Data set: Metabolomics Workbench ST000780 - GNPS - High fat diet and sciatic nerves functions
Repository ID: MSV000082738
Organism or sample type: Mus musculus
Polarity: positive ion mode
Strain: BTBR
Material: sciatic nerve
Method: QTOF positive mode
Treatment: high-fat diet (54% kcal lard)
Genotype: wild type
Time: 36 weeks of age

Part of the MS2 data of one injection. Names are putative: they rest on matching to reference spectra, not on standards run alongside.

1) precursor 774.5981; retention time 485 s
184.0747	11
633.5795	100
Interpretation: The ion is C43H85NO8P+. Likely class: Glycerophospholipids. Estimated probability 0.99.
Fragment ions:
633.5795 C41H77O4+
184.0747 C12H10NO+

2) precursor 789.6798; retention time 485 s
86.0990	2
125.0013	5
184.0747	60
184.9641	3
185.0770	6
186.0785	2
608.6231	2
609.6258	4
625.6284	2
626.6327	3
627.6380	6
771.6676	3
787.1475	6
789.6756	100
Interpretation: Lipid: SM 40:0;O2 (C45H93N2O6P, [M+H]+). Sum composition; the individual chains are not resolved.
Fragment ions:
789.6756 C45H94N2O6P+ precursor
627.6380 C39H83N2O3+
609.6258 C39H81N2O2+
184.0747 C12H10NO+

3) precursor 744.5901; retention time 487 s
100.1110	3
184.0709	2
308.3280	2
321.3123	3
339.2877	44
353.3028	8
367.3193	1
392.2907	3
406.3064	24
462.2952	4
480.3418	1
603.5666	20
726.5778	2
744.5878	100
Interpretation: C42H83NO7P+; most likely C42H82NO7P as [M+H]+. No structure assigned. Estimated probability 0.99.
Fragment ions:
744.5878 C42H83NO7P+ precursor
726.5778 C42H81NO6P+ loss of H2O
462.2952 C23H45NO6P+
406.3064 C21H45NO4P+
392.2907 C20H43NO4P+
339.2877 C21H39O3+

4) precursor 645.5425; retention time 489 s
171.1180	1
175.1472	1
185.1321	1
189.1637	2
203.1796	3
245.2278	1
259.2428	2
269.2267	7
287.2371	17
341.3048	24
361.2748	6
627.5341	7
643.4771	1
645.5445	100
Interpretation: The ion is C41H73O5+. Estimated probability 0.99.
Fragment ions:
645.5445 C41H73O5+ precursor
627.5341 C41H71O4+ loss of H2O
361.2748 C23H37O3+
341.3048 C21H41O3+
287.2371 C20H31O+
269.2267 C20H29+
259.2428 C19H31+
245.2278 C18H29+
203.1796 C15H23+
189.1637 C14H21+
185.1321 C14H17+
175.1472 C13H19+

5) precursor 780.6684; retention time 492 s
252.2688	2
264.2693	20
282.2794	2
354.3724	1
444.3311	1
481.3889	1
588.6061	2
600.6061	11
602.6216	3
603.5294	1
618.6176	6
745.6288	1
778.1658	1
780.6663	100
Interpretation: The ion is C47H90NO7+. Estimated probability 0.98.
Fragment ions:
780.6663 C47H90NO7+ precursor
618.6176 C41H80NO2+
602.6216 C41H80NO+
600.6061 C41H78NO+
588.6061 C40H78NO+
481.3889 C29H53O5+
354.3724 C23H48NO+
282.2794 C18H36NO+
264.2693 C18H34N+
252.2688 C17H34N+

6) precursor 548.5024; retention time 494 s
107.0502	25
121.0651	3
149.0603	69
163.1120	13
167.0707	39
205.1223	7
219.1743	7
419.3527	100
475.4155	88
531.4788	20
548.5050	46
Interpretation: The ion is C35H66NO3+. Likely class: Fatty Acyls. Estimated probability 1.00.
Fragment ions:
548.5050 C35H66NO3+ precursor
531.4788 C35H63O3+ loss of NH3
475.4155 C31H55O3+ loss of C4H11N
419.3527 C27H47O3+
219.1743 C15H23O+
205.1223 C13H17O2+
167.0707 C9H11O3+
163.1120 C11H15O+
149.0603 C9H9O2+
107.0502 C7H7O+

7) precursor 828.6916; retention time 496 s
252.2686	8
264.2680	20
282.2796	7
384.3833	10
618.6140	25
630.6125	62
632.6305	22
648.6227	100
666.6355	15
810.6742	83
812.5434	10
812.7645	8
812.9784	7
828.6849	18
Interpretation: C48H94NO9+; most likely C48H93NO9 as [M+H]+. No structure assigned. Likely class: Sphingolipids. Estimated probability 0.98.
Fragment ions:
828.6849 C48H94NO9+ precursor
666.6355 C42H84NO4+
648.6227 C46H80O+•
632.6305 C42H82NO2+
630.6125 C46H78+•
618.6140 C45H78+•
384.3833 C24H50NO2+
282.2796 C18H36NO+
264.2680 C18H34N+
252.2686 C17H34N+

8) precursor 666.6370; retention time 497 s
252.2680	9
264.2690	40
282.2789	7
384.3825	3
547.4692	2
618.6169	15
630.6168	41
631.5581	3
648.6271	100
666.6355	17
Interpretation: The ion is C42H84NO4+. Estimated probability 1.00.
Fragment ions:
666.6355 C42H84NO4+ precursor
648.6271 C42H82NO3+ loss of H2O
630.6168 C42H80NO2+ loss of 2 H2O
618.6169 C41H80NO2+ loss of CH4O2
282.2789 C18H36NO+
264.2690 C18H34N+
252.2680 C17H34N+

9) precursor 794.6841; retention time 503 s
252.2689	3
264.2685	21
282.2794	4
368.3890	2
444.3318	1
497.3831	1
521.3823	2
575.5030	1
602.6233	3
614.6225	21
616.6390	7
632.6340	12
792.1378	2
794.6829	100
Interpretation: C48H92NO7+; most likely C48H93NO8 as [M+H-H2O]+. No structure assigned. Likely class: Sphingolipids. Estimated probability 0.99.
Fragment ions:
794.6829 C48H92NO7+ precursor
632.6340 C42H82NO2+
616.6390 C42H82NO+
614.6225 C42H80NO+
602.6233 C41H80NO+
575.5030 C37H67O4+
444.3318 C24H46NO6+
368.3890 C24H50NO+
282.2794 C18H36NO+
264.2685 C18H34N+
252.2689 C17H34N+

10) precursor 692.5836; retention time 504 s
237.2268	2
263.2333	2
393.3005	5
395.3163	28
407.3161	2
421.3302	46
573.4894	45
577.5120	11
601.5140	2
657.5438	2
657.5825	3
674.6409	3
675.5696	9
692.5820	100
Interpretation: Best ion formula, uncertain: C42H78NO6+.
Fragment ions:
692.5820 C42H78NO6+ precursor
573.4894 C37H65O4+
421.3302 C26H45O4+
407.3161 C25H43O4+
395.3163 C24H43O4+
393.3005 C24H41O4+

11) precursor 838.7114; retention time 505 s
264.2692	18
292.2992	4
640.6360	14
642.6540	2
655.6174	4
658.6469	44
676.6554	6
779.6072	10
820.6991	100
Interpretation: C50H96NO8+; most likely C50H95NO8 as [M+H]+. No structure assigned. Likely class: Sphingolipids. Estimated probability 0.99.
Fragment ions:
820.6991 C50H94NO7+ loss of H2O
658.6469 C44H84NO2+
264.2692 C18H34N+

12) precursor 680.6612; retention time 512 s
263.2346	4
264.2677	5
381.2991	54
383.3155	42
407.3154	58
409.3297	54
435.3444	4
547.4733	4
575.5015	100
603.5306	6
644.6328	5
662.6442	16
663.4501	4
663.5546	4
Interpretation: Unassigned.

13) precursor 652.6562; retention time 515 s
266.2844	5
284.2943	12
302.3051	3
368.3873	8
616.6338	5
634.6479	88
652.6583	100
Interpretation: [M+H]+ of Cer 42:0;O2, C42H85NO3; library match, given at the level the spectrum supports. Sum composition; the individual chains are not resolved.
Fragment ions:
652.6583 C42H86NO3+ precursor
634.6479 C42H84NO2+ loss of H2O
368.3873 C24H50NO+
302.3051 C18H40NO2+
284.2943 C18H38NO+
266.2844 C18H36N+

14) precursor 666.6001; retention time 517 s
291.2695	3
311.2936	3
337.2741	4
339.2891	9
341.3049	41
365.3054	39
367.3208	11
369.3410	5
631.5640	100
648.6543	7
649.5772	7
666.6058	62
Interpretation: diacylglycerol; DG 18:0_20:2; C41H76O5; [M+NH4]+.
Fragment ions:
666.6058 C41H80NO5+ precursor
649.5772 C41H77O5+ loss of NH3
631.5640 C41H75O4+ loss of H2O + NH3
367.3208 C23H43O3+
365.3054 C23H41O3+
341.3049 C21H41O3+
339.2891 C21H39O3+
337.2741 C21H37O3+

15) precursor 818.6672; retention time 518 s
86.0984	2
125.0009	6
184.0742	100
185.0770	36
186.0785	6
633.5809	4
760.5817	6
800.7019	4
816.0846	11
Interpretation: C46H93NO8P+; most likely C46H92NO8P as [M+H]+. No structure assigned. Likely class: Glycerophospholipids. Estimated probability 0.98.
Fragment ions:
760.5817 C42H83NO8P+ loss of C4H10
633.5809 C41H77O4+
184.0742 C5H15NO4P+
125.0009 C2H6O4P+

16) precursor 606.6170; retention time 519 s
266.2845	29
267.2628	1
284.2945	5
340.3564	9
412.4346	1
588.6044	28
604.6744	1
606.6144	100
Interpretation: The ion is C40H80NO2+. Likely class: Sphingolipids. Estimated probability 1.00.
Fragment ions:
606.6144 C40H80NO2+ precursor
588.6044 C40H78NO+ loss of H2O
340.3564 C22H46NO+
284.2945 C18H38NO+
266.2845 C18H36N+

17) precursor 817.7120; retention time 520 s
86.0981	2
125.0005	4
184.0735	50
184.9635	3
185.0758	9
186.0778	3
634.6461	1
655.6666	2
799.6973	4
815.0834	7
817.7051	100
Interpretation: Fragments are those of a sphingomyelin. Mass fits SM 42:0;O2, C47H97N2O6P, as [M+H]+. Only the total of carbons and double bonds is known.
Fragment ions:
184.0735 C5H15NO4P+
125.0005 C2H6O4P+

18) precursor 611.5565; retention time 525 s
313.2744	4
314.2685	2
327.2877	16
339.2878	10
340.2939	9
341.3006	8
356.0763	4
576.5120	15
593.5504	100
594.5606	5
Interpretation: Best ion formula, uncertain: C38H75O5+.
Fragment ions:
593.5504 C38H73O4+ loss of H2O
339.2878 C21H39O3+
327.2877 C20H39O3+

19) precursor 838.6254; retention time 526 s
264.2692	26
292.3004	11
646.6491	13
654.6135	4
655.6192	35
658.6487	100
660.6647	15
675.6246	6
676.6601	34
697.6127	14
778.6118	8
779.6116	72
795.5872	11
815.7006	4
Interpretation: Unknown.

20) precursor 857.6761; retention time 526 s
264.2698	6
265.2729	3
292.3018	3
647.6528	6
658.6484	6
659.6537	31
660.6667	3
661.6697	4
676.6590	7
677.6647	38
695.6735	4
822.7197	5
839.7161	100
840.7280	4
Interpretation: No annotation.

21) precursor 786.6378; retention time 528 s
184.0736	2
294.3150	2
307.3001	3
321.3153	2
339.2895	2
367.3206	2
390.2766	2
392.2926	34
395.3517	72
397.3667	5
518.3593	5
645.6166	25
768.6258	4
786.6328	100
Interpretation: C45H89NO7P+; most likely C45H88NO7P as [M+H]+. No structure assigned. Likely class: Glycerophospholipids. Estimated probability 1.00.
Fragment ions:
786.6328 C45H89NO7P+ precursor
768.6258 C45H87NO6P+ loss of H2O
645.6166 C43H81O3+
518.3593 C27H53NO6P+
397.3667 C25H49O3+
395.3517 C25H47O3+
307.3001 C21H39O+

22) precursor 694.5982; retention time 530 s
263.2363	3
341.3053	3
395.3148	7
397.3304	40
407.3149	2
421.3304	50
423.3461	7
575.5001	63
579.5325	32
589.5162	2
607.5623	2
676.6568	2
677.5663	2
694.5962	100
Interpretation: C42H80NO6+; most likely C42H76O6 as [M+NH4]+. No structure assigned. Estimated probability 0.96.
Fragment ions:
694.5962 C42H80NO6+ precursor
579.5325 C37H71O4+
575.5001 C37H67O4+
423.3461 C26H47O4+
421.3304 C26H45O4+
397.3304 C24H45O4+
395.3148 C24H43O4+
341.3053 C21H41O3+
263.2363 C18H31O+

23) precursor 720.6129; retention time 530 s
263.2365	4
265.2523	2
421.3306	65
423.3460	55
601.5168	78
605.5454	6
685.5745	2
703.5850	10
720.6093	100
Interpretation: C44H82NO6+; most likely C44H78O6 as [M+NH4]+. No structure assigned. Likely class: Glycerolipids. Estimated probability 0.99.
Fragment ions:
720.6093 C44H82NO6+ precursor
703.5850 C44H79O6+ loss of NH3
601.5168 C39H69O4+
423.3460 C26H47O4+
421.3306 C26H45O4+
263.2365 C18H31O+

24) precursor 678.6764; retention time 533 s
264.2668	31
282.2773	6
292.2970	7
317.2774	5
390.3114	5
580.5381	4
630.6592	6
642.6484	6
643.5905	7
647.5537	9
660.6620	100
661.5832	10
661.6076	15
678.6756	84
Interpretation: Head-group and chain ions give ceramide: Cer 18:1;O2/26:0, C44H87NO3, [M+H]+.
Fragment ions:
678.6756 C44H88NO3+ precursor
660.6620 C44H86NO2+ loss of H2O

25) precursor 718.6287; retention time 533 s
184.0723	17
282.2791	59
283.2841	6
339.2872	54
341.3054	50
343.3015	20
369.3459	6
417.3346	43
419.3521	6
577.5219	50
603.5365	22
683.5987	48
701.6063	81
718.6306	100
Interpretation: The ion is C45H84NO5+. Estimated probability 0.99.
Fragment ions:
718.6306 C45H84NO5+ precursor
701.6063 C45H81O5+ loss of NH3
683.5987 C45H79O4+ loss of H2O + NH3
603.5365 C39H71O4+
577.5219 C37H69O4+
419.3521 C27H47O3+
417.3346 C27H45O3+
343.3015 C24H39O+
341.3054 C21H41O3+
282.2791 C18H36NO+
184.0723 C9H12O4+•

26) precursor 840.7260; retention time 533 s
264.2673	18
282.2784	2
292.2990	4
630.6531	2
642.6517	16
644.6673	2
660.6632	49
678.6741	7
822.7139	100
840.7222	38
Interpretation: C50H98NO8+; most likely C50H97NO8 as [M+H]+. No structure assigned. Likely class: Sphingolipids. Estimated probability 0.99.
Fragment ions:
840.7222 C50H98NO8+ precursor
822.7139 C50H96NO7+ loss of H2O
678.6741 C44H88NO3+
660.6632 C44H86NO2+
642.6517 C44H84NO+
264.2673 C18H34N+

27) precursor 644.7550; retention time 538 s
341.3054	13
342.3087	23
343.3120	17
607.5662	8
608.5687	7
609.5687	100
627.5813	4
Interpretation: No confident match or formula.

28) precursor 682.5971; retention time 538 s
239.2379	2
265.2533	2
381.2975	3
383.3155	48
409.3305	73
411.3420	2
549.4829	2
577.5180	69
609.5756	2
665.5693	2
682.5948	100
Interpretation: C41H80NO6+; most likely C41H76O6 as [M+NH4]+. No structure assigned. Likely class: Glycerolipids. Estimated probability 0.99.
Fragment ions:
682.5948 C41H80NO6+ precursor
577.5180 C37H69O4+
409.3305 C25H45O4+
383.3155 C23H43O4+

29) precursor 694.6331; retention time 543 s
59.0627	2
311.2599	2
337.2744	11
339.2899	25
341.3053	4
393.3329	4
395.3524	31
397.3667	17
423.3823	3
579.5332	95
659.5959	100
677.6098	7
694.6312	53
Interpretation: [M+NH4]+ of DG 40:2, C43H80O5 (rule-based lipid annotation).
Fragment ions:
694.6312 C43H84NO5+ precursor
677.6098 C43H81O5+ loss of NH3
659.5959 C43H79O4+ loss of H2O + NH3
579.5332 C37H71O4+
397.3667 C25H49O3+
395.3524 C25H47O3+
339.2899 C21H39O3+
337.2744 C21H37O3+

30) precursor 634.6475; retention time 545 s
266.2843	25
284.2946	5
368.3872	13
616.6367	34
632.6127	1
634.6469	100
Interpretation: The ion is C42H84NO2+. Estimated probability 1.00.
Fragment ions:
634.6469 C42H84NO2+ precursor
616.6367 C42H82NO+ loss of H2O
368.3872 C24H50NO+
284.2946 C18H38NO+
266.2843 C18H36N+

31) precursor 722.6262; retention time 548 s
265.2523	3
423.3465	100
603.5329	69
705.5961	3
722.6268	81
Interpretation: C44H84NO6+; most likely C44H80O6 as [M+NH4]+. No structure assigned. Likely class: Glycerolipids. Estimated probability 0.97.
Fragment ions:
722.6268 C44H84NO6+ precursor
603.5329 C39H71O4+
423.3465 C26H47O4+

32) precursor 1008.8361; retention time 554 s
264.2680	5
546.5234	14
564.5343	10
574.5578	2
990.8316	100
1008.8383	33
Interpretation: C60H114NO10+; most likely C60H113NO10 as [M+H]+. No structure assigned. Estimated probability 0.98.
Fragment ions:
1008.8383 C60H114NO10+ precursor
990.8316 C60H112NO9+ loss of H2O
564.5343 C36H70NO3+
264.2680 C18H34N+
Chance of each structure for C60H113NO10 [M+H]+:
CCCCCCC=CCCCCCCCCCC(=O)OC1C(OCC(NC(=O)C(O)CCCCCCCCCCCCCCCC)C(O)C=CCCCCCCCCCCCCC)OC(CO)C(O)C1O (50%)
none of these (50%)

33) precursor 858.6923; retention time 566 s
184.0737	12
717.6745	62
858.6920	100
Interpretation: The ion is C49H97NO8P+. Likely class: Glycerophospholipids. Estimated probability 0.99.
Fragment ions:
858.6920 C49H97NO8P+ precursor
717.6745 C47H89O4+
184.0737 C5H15NO4P+
